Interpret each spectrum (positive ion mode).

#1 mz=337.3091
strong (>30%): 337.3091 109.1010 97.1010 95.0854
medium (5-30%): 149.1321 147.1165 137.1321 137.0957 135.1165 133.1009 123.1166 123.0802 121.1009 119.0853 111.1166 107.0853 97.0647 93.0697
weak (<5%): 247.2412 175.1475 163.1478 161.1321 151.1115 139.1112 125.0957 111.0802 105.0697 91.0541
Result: The ion is C22H41O2+. Eluted at 38.1 min.
Assigned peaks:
- 337.3091: C22H41O2+ precursor
- 247.2412: C18H31+
- 175.1475: C13H19+
- 163.1478: C12H19+
- 161.1321: C12H17+
- 151.1115: C10H15O+
- 149.1321: C11H17+
- 147.1165: C11H15+
- 139.1112: C9H15O+
- 137.1321: C10H17+
- 137.0957: C9H13O+
- 135.1165: C10H15+
- 133.1009: C10H13+
- 125.0957: C8H13O+
- 123.1166: C9H15+
- 123.0802: C8H11O+
- 121.1009: C9H13+
- 119.0853: C9H11+
- 111.1166: C8H15+
- 111.0802: C7H11O+
- 109.1010: C8H13+
- 107.0853: C8H11+
- 105.0697: C8H9+
- 97.1010: C7H13+
- 97.0647: C6H9O+
- 95.0854: C7H11+
- 93.0697: C7H9+
- 91.0541: C7H7+

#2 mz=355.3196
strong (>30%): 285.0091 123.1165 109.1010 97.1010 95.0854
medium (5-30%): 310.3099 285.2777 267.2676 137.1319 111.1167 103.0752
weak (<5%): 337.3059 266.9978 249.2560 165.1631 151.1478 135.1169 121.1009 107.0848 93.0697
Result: The ion is C22H43O3+. Eluted at 38.1 min.
Assigned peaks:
- 285.2777: C18H37O2+
- 267.2676: C18H35O+
- 249.2560: C18H33+
- 137.1319: C10H17+
- 135.1169: C10H15+
- 123.1165: C9H15+
- 121.1009: C9H13+
- 111.1167: C8H15+
- 109.1010: C8H13+
- 103.0752: C5H11O2+
- 97.1010: C7H13+
- 95.0854: C7H11+

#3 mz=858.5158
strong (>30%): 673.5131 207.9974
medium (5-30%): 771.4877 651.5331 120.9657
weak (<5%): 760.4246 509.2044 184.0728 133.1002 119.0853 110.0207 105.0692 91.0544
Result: C46H78NNaO10P+; most likely C46H78NO10P as [M+Na]+. No structure assigned. Likely class: Glycerophospholipids. Eluted at 38.6 min.
Assigned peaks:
- 207.9974: C3H8NNaO6P+

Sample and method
Organism: Mus musculus
Mass spectrometer: LTQ Orbitrap Velos
Extract: MPLEx chloroform/methanol, lipid phase
Material: brain cortex
Strain: C57BL/6J
Treatment: mock (PBS)
Time: 4 days
Method: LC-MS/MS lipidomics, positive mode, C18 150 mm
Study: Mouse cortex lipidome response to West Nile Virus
Keywords: omics, lipidomics, WNV
